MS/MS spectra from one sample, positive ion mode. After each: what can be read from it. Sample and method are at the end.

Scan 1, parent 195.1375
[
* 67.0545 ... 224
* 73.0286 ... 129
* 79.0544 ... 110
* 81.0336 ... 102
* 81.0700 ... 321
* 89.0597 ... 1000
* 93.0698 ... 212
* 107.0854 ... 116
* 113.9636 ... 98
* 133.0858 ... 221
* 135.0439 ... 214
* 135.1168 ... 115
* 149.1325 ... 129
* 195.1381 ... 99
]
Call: Composition C12H19O2+; not identified further. Estimated probability 1.00. Retention 205 s.
Assigned peaks: 195.1381: C12H19O2+ (precursor); 149.1325: C11H17+ (loss of CH2O2); 135.1168: C10H15+ (loss of C2H4O2); 107.0854: C8H11+ (loss of C4H8O2); 93.0698: C7H9+ (loss of C5H10O2); 81.0700: C6H9+ (loss of C6H10O2); 81.0336: C5H5O+ (loss of C7H14O); 79.0544: C6H7+ (loss of C6H12O2); 73.0286: C3H5O2+ (loss of C9H14); 67.0545: C5H7+ (loss of C7H12O2)

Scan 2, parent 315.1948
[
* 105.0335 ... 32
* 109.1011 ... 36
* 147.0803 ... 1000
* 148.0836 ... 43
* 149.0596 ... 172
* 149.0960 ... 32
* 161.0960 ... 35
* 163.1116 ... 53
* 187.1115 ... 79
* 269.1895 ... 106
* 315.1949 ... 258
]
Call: Composition C20H27O3+; not identified further. Estimated probability 1.00. Retention 205 s.
Assigned peaks: 315.1949: C20H27O3+ (precursor); 269.1895: C19H25O+ (loss of CH2O2); 187.1115: C13H15O+ (loss of C7H12O2); 163.1116: C11H15O+ (loss of C9H12O2); 149.0596: C9H9O2+ (loss of C11H18O); 147.0803: C10H11O+ (loss of C10H16O2)

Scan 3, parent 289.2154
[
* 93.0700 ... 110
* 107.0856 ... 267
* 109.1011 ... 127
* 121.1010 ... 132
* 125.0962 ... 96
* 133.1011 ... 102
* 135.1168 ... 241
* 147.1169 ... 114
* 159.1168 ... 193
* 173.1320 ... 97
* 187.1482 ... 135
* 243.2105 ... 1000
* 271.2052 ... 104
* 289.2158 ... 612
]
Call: Composition C19H29O2+; not identified further. Likely class: Prenol lipids. Estimated probability 1.00. Retention 205 s.
Assigned peaks: 289.2158: C19H29O2+ (precursor); 271.2052: C19H27O+ (loss of H2O); 243.2105: C18H27+ (loss of CH2O2); 187.1482: C14H19+ (loss of C5H10O2); 173.1320: C13H17+ (loss of C6H12O2); 159.1168: C12H15+ (loss of C7H14O2); 147.1169: C11H15+ (loss of C8H14O2); 135.1168: C10H15+ (loss of C9H14O2); 133.1011: C10H13+ (loss of C9H16O2); 125.0962: C8H13O+ (loss of C11H16O); 121.1010: C9H13+ (loss of C10H16O2); 109.1011: C8H13+ (loss of C11H16O2); 107.0856: C8H11+ (loss of C11H18O2); 93.0700: C7H9+ (loss of C12H20O2)

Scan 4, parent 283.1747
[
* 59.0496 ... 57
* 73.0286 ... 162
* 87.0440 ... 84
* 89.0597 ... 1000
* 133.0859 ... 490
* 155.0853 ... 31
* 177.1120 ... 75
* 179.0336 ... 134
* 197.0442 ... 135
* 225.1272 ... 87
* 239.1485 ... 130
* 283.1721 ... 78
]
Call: C12H26O7, [M+H]+: Hexaethylene glycol or an isomer (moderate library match). OCCOCCOCCOCCOCCOCCO. Belongs to Organic oxygen compounds > Organooxygen compounds. Retention 207 s.
Assigned peaks: 283.1721: C12H27O7+ (precursor); 239.1485: C10H23O6+ (loss of C2H4O); 177.1120: C8H17O4+ (loss of C4H10O3); 133.0859: C6H13O3+ (loss of C6H14O4); 89.0597: C4H9O2+ (loss of C8H18O5); 87.0440: C4H7O2+ (loss of C8H20O5)

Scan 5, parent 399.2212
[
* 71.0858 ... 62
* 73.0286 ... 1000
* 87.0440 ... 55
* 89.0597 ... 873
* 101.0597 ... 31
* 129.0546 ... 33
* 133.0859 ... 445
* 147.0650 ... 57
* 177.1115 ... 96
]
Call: C17H35O10+; most likely C17H34O10 as [M+H]+. No structure assigned. Estimated probability 0.93. Retention 208 s.
Assigned peaks: 177.1115: C8H17O4+; 147.0650: C6H11O4+; 133.0859: C6H13O3+; 89.0597: C4H9O2+; 87.0440: C4H7O2+; 73.0286: C3H5O2+; 71.0858: C5H11+
Ranked candidates for C17H34O10 [M+H]+: O=COCCOCCOCCOCCOCCOCCOCCOCCO (in silico) (17%); O=C(O)CCOCCOCCOCCOCCOCCOCCOCCO (15%); none of these (68%)

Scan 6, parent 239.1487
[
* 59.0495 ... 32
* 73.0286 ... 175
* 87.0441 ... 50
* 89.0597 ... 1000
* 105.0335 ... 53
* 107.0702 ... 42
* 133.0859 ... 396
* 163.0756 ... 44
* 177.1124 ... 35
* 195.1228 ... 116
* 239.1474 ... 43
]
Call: Composition C10H23O6+; not identified further. Likely class: Organooxygen compounds. Possibly formed in the source. Estimated probability 1.00. Retention 209 s.
Assigned peaks: 239.1474: C10H23O6+ (precursor); 195.1228: C8H19O5+ (loss of C2H4O); 133.0859: C6H13O3+ (loss of C4H10O3); 107.0702: C4H11O3+ (loss of C6H12O3); 105.0335: C7H5O+ (loss of C3H18O5); 89.0597: C4H9O2+ (loss of C6H14O4); 87.0441: C4H7O2+ (loss of C6H16O4); 73.0286: C3H5O2+ (loss of C7H18O4)

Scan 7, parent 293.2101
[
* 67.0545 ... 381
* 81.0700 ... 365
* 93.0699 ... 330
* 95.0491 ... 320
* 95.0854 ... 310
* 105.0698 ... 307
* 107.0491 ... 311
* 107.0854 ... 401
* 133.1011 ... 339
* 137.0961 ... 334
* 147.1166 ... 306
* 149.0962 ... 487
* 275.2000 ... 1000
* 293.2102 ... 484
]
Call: Composition C18H29O3+; not identified further. Likely class: Fatty Acyls. Estimated probability 1.00. Retention 216 s.
Assigned peaks: 293.2102: C18H29O3+ (precursor); 275.2000: C18H27O2+ (loss of H2O); 149.0962: C10H13O+ (loss of C8H16O2); 147.1166: C11H15+ (loss of C7H14O3); 137.0961: C9H13O+ (loss of C9H16O2); 133.1011: C10H13+ (loss of C8H16O3); 107.0854: C8H11+ (loss of C10H18O3); 107.0491: C7H7O+ (loss of C11H22O2); 105.0698: C8H9+ (loss of C10H20O3); 95.0854: C7H11+ (loss of C11H18O3); 95.0491: C6H7O+ (loss of C12H22O2); 93.0699: C7H9+; 81.0700: C6H9+; 67.0545: C5H7+

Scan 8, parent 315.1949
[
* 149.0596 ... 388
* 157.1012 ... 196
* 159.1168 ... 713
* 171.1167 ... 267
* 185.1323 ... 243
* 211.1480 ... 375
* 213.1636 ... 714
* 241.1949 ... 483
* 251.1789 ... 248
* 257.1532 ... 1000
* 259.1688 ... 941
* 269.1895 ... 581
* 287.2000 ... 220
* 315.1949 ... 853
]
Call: Composition C20H27O3+; not identified further. Estimated probability 1.00. Retention 217 s.
Assigned peaks: 315.1949: C20H27O3+ (precursor); 287.2000: C19H27O2+ (loss of CO); 269.1895: C19H25O+ (loss of CH2O2); 259.1688: C17H23O2+ (loss of C3H4O); 257.1532: C17H21O2+ (loss of C3H6O); 251.1789: C19H23+ (loss of CH2O2 + H2O); 241.1949: C18H25+ (loss of C2H2O3); 213.1636: C16H21+ (loss of C4H6O3); 211.1480: C16H19+ (loss of C4H8O3); 185.1323: C14H17+ (loss of C6H10O3); 171.1167: C13H15+ (loss of C7H12O3); 159.1168: C12H15+ (loss of C8H12O3); 157.1012: C12H13+ (loss of C8H14O3); 149.0596: C9H9O2+ (loss of C11H18O)

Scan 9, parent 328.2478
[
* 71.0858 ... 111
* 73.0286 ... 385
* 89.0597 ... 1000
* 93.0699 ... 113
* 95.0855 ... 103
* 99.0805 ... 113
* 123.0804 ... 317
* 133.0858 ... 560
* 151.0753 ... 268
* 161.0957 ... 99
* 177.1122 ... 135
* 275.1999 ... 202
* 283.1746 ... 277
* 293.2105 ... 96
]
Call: C18H34NO4+; most likely C18H30O4 as [M+NH4]+. No structure assigned. Estimated probability 0.95. Retention 218 s.
Assigned peaks: 293.2105: C18H29O3+ (loss of H2O + NH3); 275.1999: C18H27O2+ (loss of 2 H2O + NH3); 161.0957: C11H13O+ (loss of C7H21NO3); 151.0753: C9H11O2+ (loss of C9H23NO2); 123.0804: C8H11O+; 99.0805: C6H11O+; 95.0855: C7H11+; 93.0699: C7H9+; 73.0286: C3H5O2+; 71.0858: C5H11+

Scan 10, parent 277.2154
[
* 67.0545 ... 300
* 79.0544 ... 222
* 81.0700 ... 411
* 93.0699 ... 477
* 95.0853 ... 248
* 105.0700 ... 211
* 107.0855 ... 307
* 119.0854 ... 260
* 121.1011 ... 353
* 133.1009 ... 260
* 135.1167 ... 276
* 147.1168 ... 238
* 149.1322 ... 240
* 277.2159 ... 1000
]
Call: Composition C18H29O2+; not identified further. Estimated probability 1.00. Retention 219 s.
Assigned peaks: 277.2159: C18H29O2+ (precursor); 149.1322: C11H17+ (loss of C7H12O2); 147.1168: C11H15+ (loss of C7H14O2); 135.1167: C10H15+ (loss of C8H14O2); 133.1009: C10H13+ (loss of C8H16O2); 121.1011: C9H13+ (loss of C9H16O2); 119.0854: C9H11+ (loss of C9H18O2); 107.0855: C8H11+ (loss of C10H18O2); 105.0700: C8H9+ (loss of C10H20O2); 95.0853: C7H11+ (loss of C11H18O2); 93.0699: C7H9+ (loss of C11H20O2); 81.0700: C6H9+ (loss of C12H20O2); 79.0544: C6H7+ (loss of C12H22O2); 67.0545: C5H7+

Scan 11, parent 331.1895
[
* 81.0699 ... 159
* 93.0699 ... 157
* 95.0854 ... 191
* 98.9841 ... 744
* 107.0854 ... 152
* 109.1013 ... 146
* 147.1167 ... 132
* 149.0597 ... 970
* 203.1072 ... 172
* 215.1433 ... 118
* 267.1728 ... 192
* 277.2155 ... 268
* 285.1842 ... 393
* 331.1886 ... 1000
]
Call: Composition C20H27O4+; not identified further. Estimated probability 0.99. Retention 220 s.
Assigned peaks: 331.1886: C20H27O4+ (precursor); 285.1842: C19H25O2+ (loss of CH2O2); 215.1433: C15H19O+ (loss of C5H8O3); 203.1072: C13H15O2+ (loss of C7H12O2); 149.0597: C9H9O2+ (loss of C11H18O2); 147.1167: C11H15+ (loss of C9H12O4); 109.1013: C8H13+; 107.0854: C8H11+; 95.0854: C7H11+; 93.0699: C7H9+; 81.0699: C6H9+

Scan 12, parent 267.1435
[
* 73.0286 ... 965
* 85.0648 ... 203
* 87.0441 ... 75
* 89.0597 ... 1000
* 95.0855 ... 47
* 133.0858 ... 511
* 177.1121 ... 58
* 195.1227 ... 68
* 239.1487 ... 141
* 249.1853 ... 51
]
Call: C11H23O7+; most likely C11H22O7 as [M+H]+. No structure assigned. Likely class: Carboxylic acids and derivatives. Estimated probability 0.98. Retention 223 s.
Assigned peaks: 239.1487: C10H23O6+ (loss of CO); 195.1227: C8H19O5+ (loss of C3H4O2); 177.1121: C8H17O4+ (loss of C3H6O3); 133.0858: C6H13O3+ (loss of C5H10O4); 95.0855: C7H11+ (loss of C4H12O7); 89.0597: C4H9O2+ (loss of C7H14O5); 87.0441: C4H7O2+ (loss of C7H16O5); 85.0648: C5H9O+ (loss of C6H14O6); 73.0286: C3H5O2+ (loss of C8H18O5)
Ranked candidates for C11H22O7 [M+H]+: O=COCCOCCOCCOCCOCCO (in silico) (22%); none of these (78%)

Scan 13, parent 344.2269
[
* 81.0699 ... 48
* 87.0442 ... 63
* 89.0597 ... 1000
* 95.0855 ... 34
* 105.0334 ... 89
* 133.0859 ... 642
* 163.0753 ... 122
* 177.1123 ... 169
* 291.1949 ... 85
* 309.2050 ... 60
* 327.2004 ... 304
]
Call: heptaethylene glycol, OCCOCCOCCOCCOCCOCCOCCO; C14H30O8, [M+NH4]+. No standard was run. Likely class: Organooxygen compounds. Estimated probability 0.93. Retention 223 s.
Assigned peaks: 327.2004: C14H31O8+ (loss of NH3); 177.1123: C8H17O4+ from *CCOCCOCCOCCO; 163.0753: C10H11O2+ (loss of C4H23NO6); 133.0859: C6H13O3+ from *CCOCCOCCO; 105.0334: C7H5O+; 89.0597: C4H9O2+ from *CCOCCO; 87.0442: C4H7O2+; 81.0699: C6H9+
Ranked candidates for C14H30O8 [M+NH4]+: heptaethylene glycol, OCCOCCOCCOCCOCCOCCOCCO (93%); none of these (7%)

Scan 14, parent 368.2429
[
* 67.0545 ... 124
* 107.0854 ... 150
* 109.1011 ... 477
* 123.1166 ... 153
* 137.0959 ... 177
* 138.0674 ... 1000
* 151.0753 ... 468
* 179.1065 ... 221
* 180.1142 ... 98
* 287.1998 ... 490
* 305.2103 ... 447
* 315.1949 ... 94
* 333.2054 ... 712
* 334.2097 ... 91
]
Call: C20H34NO5+; most likely C20H30O5 as [M+NH4]+. No structure assigned. Estimated probability 0.98. Retention 227 s.
Assigned peaks: 333.2054: C20H29O4+ (loss of H2O + NH3); 315.1949: C20H27O3+ (loss of 2 H2O + NH3); 305.2103: C19H29O3+ (loss of CH5NO2); 287.1998: C19H27O2+ (loss of CH7NO3); 179.1065: C11H15O2+ (loss of C9H19NO3); 151.0753: C9H11O2+; 138.0674: C8H10O2+•; 137.0959: C9H13O+; 123.1166: C9H15+; 109.1011: C8H13+; 107.0854: C8H11+; 67.0545: C5H7+

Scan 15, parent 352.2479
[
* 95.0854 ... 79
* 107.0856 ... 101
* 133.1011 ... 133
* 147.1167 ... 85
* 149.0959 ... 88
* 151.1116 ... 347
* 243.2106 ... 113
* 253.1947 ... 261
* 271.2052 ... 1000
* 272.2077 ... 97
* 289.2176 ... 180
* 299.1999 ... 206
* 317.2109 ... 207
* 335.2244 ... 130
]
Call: C20H34NO4+; most likely C20H30O4 as [M+NH4]+. No structure assigned. Estimated probability 0.99. Retention 230 s.
Assigned peaks: 317.2109: C20H29O3+ (loss of H2O + NH3); 299.1999: C20H27O2+ (loss of 2 H2O + NH3); 271.2052: C19H27O+ (loss of CH7NO3); 253.1947: C19H25+ (loss of CH9NO4); 243.2106: C18H27+ (loss of C2H7NO4); 151.1116: C10H15O+; 149.0959: C10H13O+; 147.1167: C11H15+; 133.1011: C10H13+; 107.0856: C8H11+; 95.0854: C7H11+

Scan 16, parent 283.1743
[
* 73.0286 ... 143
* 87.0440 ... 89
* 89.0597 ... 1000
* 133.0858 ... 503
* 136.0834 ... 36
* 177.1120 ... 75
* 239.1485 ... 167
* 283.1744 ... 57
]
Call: [M+H]+ of Hexaethylene glycol (C12H26O7); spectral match. OCCOCCOCCOCCOCCOCCO. Class: Organic oxygen compounds / Organooxygen compounds. Retention 231 s.
Assigned peaks: 283.1744: C12H27O7+ (precursor); 239.1485: C10H23O6+ (loss of C2H4O); 177.1120: C8H17O4+ from *CCOCCOCCOCCO; 133.0858: C6H13O3+ from *CCOCCOCCO; 89.0597: C4H9O2+ from *CCOCCO; 87.0440: C4H7O2+ (loss of C8H20O5)

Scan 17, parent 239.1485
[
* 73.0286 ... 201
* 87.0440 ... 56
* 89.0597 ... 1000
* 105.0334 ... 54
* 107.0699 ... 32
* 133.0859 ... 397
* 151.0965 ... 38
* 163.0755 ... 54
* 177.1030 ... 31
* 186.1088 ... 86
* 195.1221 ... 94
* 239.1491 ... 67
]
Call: Composition C10H23O6+; not identified further. Likely class: Organooxygen compounds. Possibly formed in the source. Estimated probability 1.00. Retention 231 s.
Assigned peaks: 239.1491: C10H23O6+ (precursor); 195.1221: C8H19O5+ (loss of C2H4O); 133.0859: C6H13O3+ (loss of C4H10O3); 105.0334: C7H5O+ (loss of C3H18O5); 89.0597: C4H9O2+ (loss of C6H14O4); 87.0440: C4H7O2+ (loss of C6H16O4); 73.0286: C3H5O2+ (loss of C7H18O4)

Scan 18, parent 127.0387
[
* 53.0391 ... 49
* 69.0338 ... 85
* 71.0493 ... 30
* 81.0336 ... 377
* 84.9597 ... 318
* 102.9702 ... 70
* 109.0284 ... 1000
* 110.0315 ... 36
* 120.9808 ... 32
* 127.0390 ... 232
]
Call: Composition C6H7O3+; not identified further. Estimated probability 1.00. Retention 232 s.
Assigned peaks: 127.0390: C6H7O3+ (precursor); 109.0284: C6H5O2+ (loss of H2O); 81.0336: C5H5O+ (loss of CH2O2); 69.0338: C4H5O+ (loss of C2H2O2); 53.0391: C4H5+ (loss of C2H2O3)

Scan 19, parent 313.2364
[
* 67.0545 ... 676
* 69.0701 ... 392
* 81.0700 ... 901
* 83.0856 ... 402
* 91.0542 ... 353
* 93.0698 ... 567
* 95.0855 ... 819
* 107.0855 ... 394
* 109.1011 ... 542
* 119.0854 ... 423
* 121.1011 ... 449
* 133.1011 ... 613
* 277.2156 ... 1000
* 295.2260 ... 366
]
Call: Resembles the [M+H-H2O]+ spectrum of FA 18:2;O3 (m/z 311.2217); the precursor differs by +H2. (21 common, 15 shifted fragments) That gives C18H33O4+. Most simply two more hydrogens (a reduced form), position undetermined. The link is tentative. Retention 236 s.
Assigned peaks: 295.2260: C18H31O3+ (loss of H2O); 277.2156: C18H29O2+ (loss of 2 H2O); 133.1011: C10H13+ (loss of C8H20O4); 121.1011: C9H13+ (loss of C9H20O4); 119.0854: C9H11+ (loss of C9H22O4); 109.1011: C8H13+; 107.0855: C8H11+; 95.0855: C7H11+; 93.0698: C7H9+; 91.0542: C7H7+; 83.0856: C6H11+; 81.0700: C6H9+; 69.0701: C5H9+; 67.0545: C5H7+

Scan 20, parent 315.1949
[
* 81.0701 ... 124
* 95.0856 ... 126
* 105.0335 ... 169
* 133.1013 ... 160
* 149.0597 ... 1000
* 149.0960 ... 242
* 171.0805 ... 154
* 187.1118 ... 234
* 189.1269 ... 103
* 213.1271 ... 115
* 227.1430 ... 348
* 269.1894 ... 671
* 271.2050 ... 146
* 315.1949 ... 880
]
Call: Composition C20H27O3+; not identified further. Estimated probability 1.00. Retention 238 s.
Assigned peaks: 315.1949: C20H27O3+ (precursor); 271.2050: C19H27O+ (loss of CO2); 269.1894: C19H25O+ (loss of CH2O2); 227.1430: C16H19O+ (loss of C4H8O2); 213.1271: C15H17O+ (loss of C5H10O2); 189.1269: C13H17O+ (loss of C7H10O2); 187.1118: C13H15O+ (loss of C7H12O2); 171.0805: C12H11O+ (loss of C8H16O2); 149.0960: C10H13O+ (loss of C10H14O2); 149.0597: C9H9O2+ (loss of C11H18O); 133.1013: C10H13+ (loss of C10H14O3); 105.0335: C7H5O+; 95.0856: C7H11+; 81.0701: C6H9+

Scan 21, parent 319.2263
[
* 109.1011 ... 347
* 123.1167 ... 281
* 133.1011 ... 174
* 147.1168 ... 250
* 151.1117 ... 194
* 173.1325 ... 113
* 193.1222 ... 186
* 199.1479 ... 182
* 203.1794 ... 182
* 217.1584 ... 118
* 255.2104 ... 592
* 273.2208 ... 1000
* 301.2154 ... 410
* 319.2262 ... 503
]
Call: Composition C20H31O3+; not identified further. Likely class: Prenol lipids. Estimated probability 1.00. Retention 238 s.
Assigned peaks: 319.2262: C20H31O3+ (precursor); 301.2154: C20H29O2+ (loss of H2O); 273.2208: C19H29O+ (loss of CH2O2); 255.2104: C19H27+ (loss of CH2O2 + H2O); 217.1584: C15H21O+ (loss of C5H10O2); 203.1794: C15H23+ (loss of C5H8O3); 199.1479: C15H19+ (loss of C5H12O3); 193.1222: C12H17O2+ (loss of C8H14O); 173.1325: C13H17+ (loss of C7H14O3); 151.1117: C10H15O+ (loss of C10H16O2); 147.1168: C11H15+ (loss of C9H16O3); 133.1011: C10H13+ (loss of C10H18O3); 123.1167: C9H15+ (loss of C11H16O3); 109.1011: C8H13+

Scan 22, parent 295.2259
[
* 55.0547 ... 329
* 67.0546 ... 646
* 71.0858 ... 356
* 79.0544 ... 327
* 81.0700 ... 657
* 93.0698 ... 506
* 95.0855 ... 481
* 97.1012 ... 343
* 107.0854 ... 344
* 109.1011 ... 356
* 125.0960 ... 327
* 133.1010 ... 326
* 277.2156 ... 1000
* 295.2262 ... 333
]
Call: Composition C18H31O3+; not identified further. Estimated probability 1.00. Retention 238 s.
Assigned peaks: 295.2262: C18H31O3+ (precursor); 277.2156: C18H29O2+ (loss of H2O); 133.1010: C10H13+ (loss of C8H18O3); 125.0960: C8H13O+ (loss of C10H18O2); 109.1011: C8H13+ (loss of C10H18O3); 107.0854: C8H11+ (loss of C10H20O3); 97.1012: C7H13+ (loss of C11H18O3); 95.0855: C7H11+; 93.0698: C7H9+; 81.0700: C6H9+; 79.0544: C6H7+; 71.0858: C5H11+; 67.0546: C5H7+; 55.0547: C4H7+

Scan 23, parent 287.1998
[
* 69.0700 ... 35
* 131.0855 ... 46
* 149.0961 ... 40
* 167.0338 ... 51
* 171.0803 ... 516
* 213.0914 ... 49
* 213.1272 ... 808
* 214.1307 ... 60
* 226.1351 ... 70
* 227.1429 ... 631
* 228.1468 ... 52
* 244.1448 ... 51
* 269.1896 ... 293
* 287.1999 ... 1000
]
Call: Composition C19H27O2+; not identified further. Estimated probability 1.00. Retention 239 s.
Assigned peaks: 287.1999: C19H27O2+ (precursor); 269.1896: C19H25O+ (loss of H2O); 227.1429: C16H19O+ (loss of C3H8O); 213.1272: C15H17O+ (loss of C4H10O); 171.0803: C12H11O+ (loss of C7H16O); 149.0961: C10H13O+ (loss of C9H14O); 131.0855: C10H11+ (loss of C9H16O2); 69.0700: C5H9+

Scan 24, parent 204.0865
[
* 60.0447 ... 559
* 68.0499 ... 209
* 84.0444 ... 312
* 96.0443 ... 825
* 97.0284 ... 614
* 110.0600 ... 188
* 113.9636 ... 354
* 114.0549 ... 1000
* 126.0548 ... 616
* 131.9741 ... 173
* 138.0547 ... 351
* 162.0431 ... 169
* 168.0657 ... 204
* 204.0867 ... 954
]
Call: Composition C8H14NO5+; not identified further. Likely class: Organooxygen compounds. Estimated probability 1.00. Retention 239 s.
Assigned peaks: 204.0867: C8H14NO5+ (precursor); 168.0657: C8H10NO3+ (loss of 2 H2O); 138.0547: C7H8NO2+ (loss of CH6O3); 126.0548: C6H8NO2+ (loss of C2H6O3); 114.0549: C5H8NO2+ (loss of C3H6O3); 110.0600: C6H8NO+ (loss of C2H6O4); 97.0284: C5H5O2+ (loss of C3H9NO3); 96.0443: C5H6NO+ (loss of C3H8O4); 84.0444: C4H6NO+ (loss of C4H8O4); 68.0499: C4H6N+ (loss of C4H8O5); 60.0447: C2H6NO+ (loss of C6H8O4)

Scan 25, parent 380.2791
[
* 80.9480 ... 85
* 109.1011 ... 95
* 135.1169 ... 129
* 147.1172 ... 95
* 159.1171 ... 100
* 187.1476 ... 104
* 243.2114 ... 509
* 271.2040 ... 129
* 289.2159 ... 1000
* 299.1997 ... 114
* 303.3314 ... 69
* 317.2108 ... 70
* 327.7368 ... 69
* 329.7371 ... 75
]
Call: C22H38NO4+; most likely C22H34O4 as [M+NH4]+. No structure assigned. Estimated probability 0.99. Retention 241 s.
Assigned peaks: 317.2108: C20H29O3+ (loss of C2H9NO); 299.1997: C20H27O2+ (loss of C2H11NO2); 289.2159: C19H29O2+ (loss of C3H9NO2); 243.2114: C18H27+ (loss of C4H11NO4); 187.1476: C14H19+ (loss of C8H19NO4); 159.1171: C12H15+; 147.1172: C11H15+; 135.1169: C10H15+; 109.1011: C8H13+
Ranked candidates for C22H34O4 [M+NH4]+: CCOC(=O)C1(C)CCCC2(C)C3CCC4(C)CC3(CCC12)CC(=O)O4 (8%); CCOC(=O)C1(C)CCCC2(C)C3CCC4(C)CC3(CCC12)COC4=O (in silico) (4%); none of these (88%)

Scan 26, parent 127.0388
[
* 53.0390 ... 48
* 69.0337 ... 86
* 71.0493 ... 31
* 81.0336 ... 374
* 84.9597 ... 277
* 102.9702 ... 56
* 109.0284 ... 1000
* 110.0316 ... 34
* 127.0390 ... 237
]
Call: Composition C6H7O3+; not identified further. Estimated probability 1.00. Retention 244 s.
Assigned peaks: 127.0390: C6H7O3+ (precursor); 109.0284: C6H5O2+ (loss of H2O); 81.0336: C5H5O+ (loss of CH2O2); 69.0337: C4H5O+ (loss of C2H2O2); 53.0390: C4H5+ (loss of C2H2O3)

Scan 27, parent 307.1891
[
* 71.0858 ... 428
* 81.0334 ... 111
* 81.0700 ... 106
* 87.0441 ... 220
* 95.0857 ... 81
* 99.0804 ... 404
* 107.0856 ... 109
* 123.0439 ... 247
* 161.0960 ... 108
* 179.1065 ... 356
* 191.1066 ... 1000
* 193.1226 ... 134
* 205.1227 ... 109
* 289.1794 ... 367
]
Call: Composition C18H27O4+; not identified further. Estimated probability 1.00. Retention 246 s.
Assigned peaks: 289.1794: C18H25O3+ (loss of H2O); 205.1227: C13H17O2+ (loss of C5H10O2); 193.1226: C12H17O2+ (loss of C6H10O2); 191.1066: C12H15O2+ (loss of C6H12O2); 179.1065: C11H15O2+ (loss of C7H12O2); 161.0960: C11H13O+ (loss of C7H14O3); 123.0439: C7H7O2+ (loss of C11H20O2); 107.0856: C8H11+; 99.0804: C6H11O+; 95.0857: C7H11+; 87.0441: C4H7O2+; 81.0700: C6H9+; 81.0334: C5H5O+; 71.0858: C5H11+

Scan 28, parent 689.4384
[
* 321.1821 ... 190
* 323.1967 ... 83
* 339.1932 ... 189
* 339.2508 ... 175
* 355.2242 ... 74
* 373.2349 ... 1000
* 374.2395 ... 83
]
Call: Unassigned. Retention 247 s.

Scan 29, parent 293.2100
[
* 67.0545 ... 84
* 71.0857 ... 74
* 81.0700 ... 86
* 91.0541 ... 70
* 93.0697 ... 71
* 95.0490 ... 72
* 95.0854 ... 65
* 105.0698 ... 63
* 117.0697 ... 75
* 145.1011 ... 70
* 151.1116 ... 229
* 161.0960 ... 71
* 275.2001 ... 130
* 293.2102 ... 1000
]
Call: Composition C18H29O3+; not identified further. Likely class: Fatty Acyls. Estimated probability 1.00. Retention 252 s.
Assigned peaks: 293.2102: C18H29O3+ (precursor); 275.2001: C18H27O2+ (loss of H2O); 161.0960: C11H13O+ (loss of C7H16O2); 151.1116: C10H15O+ (loss of C8H14O2); 145.1011: C11H13+ (loss of C7H16O3); 117.0697: C9H9+ (loss of C9H20O3); 105.0698: C8H9+ (loss of C10H20O3); 95.0854: C7H11+ (loss of C11H18O3); 95.0490: C6H7O+ (loss of C12H22O2); 93.0697: C7H9+; 91.0541: C7H7+; 81.0700: C6H9+; 71.0857: C5H11+; 67.0545: C5H7+

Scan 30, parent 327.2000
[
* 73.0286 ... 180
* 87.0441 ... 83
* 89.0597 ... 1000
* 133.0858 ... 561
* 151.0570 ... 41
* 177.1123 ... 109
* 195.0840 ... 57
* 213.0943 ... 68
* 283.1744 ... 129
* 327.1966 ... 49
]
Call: Composition C14H31O8+; not identified further. Likely class: Organooxygen compounds. Estimated probability 1.00. Retention 253 s.
Assigned peaks: 283.1744: C12H27O7+ (loss of C2H4O); 177.1123: C8H17O4+ (loss of C6H14O4); 133.0858: C6H13O3+ (loss of C8H18O5); 89.0597: C4H9O2+; 87.0441: C4H7O2+; 73.0286: C3H5O2+

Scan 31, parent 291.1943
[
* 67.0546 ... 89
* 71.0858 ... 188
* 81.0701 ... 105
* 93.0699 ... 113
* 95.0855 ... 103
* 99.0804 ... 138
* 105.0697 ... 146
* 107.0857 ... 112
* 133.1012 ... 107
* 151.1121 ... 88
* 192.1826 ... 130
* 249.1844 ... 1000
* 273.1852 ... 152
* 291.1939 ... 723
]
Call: Composition C18H27O3+; not identified further. Estimated probability 0.99. Retention 254 s.
Assigned peaks: 291.1939: C18H27O3+ (precursor); 273.1852: C18H25O2+ (loss of H2O); 249.1844: C16H25O2+ (loss of C2H2O); 151.1121: C10H15O+ (loss of C8H12O2); 133.1012: C10H13+ (loss of C8H14O3); 107.0857: C8H11+ (loss of C10H16O3); 105.0697: C8H9+ (loss of C10H18O3); 99.0804: C6H11O+ (loss of C12H16O2); 95.0855: C7H11+ (loss of C11H16O3); 93.0699: C7H9+ (loss of C11H18O3); 81.0701: C6H9+; 71.0858: C5H11+; 67.0546: C5H7+

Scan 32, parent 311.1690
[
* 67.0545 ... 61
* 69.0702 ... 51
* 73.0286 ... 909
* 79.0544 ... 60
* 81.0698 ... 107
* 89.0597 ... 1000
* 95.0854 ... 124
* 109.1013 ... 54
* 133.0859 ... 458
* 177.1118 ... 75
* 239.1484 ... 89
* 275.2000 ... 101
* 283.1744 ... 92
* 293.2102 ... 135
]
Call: C13H27O8+; most likely C13H26O8 as [M+H]+. No structure assigned. Likely class: Carboxylic acids and derivatives. Estimated probability 0.94. Retention 254 s.
Assigned peaks: 283.1744: C12H27O7+ (loss of CO); 239.1484: C10H23O6+ (loss of C3H4O2); 177.1118: C8H17O4+ (loss of C5H10O4); 133.0859: C6H13O3+ (loss of C7H14O5); 109.1013: C8H13+; 95.0854: C7H11+; 89.0597: C4H9O2+; 81.0698: C6H9+; 79.0544: C6H7+; 73.0286: C3H5O2+; 69.0702: C5H9+; 67.0545: C5H7+
Ranked candidates for C13H26O8 [M+H]+: O=COCCOCCOCCOCCOCCOCCO (56%); O=C(O)CCOCCOCCOCCOCCOCCO (3%); none of these (41%)

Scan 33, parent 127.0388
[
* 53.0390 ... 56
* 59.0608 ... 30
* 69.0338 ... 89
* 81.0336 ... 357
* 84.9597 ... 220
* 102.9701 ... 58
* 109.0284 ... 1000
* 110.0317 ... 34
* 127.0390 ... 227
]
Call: Composition C6H7O3+; not identified further. Estimated probability 1.00. Retention 255 s.
Assigned peaks: 127.0390: C6H7O3+ (precursor); 109.0284: C6H5O2+ (loss of H2O); 81.0336: C5H5O+ (loss of CH2O2); 69.0338: C4H5O+ (loss of C2H2O2); 53.0390: C4H5+ (loss of C2H2O3)

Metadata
Source given for the study: environmental samples
MS platform: Q Exactive
Preparation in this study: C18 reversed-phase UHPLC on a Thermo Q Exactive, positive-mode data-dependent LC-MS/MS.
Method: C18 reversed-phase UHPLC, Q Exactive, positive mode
Title: EMP 500 Metabolomics
Repository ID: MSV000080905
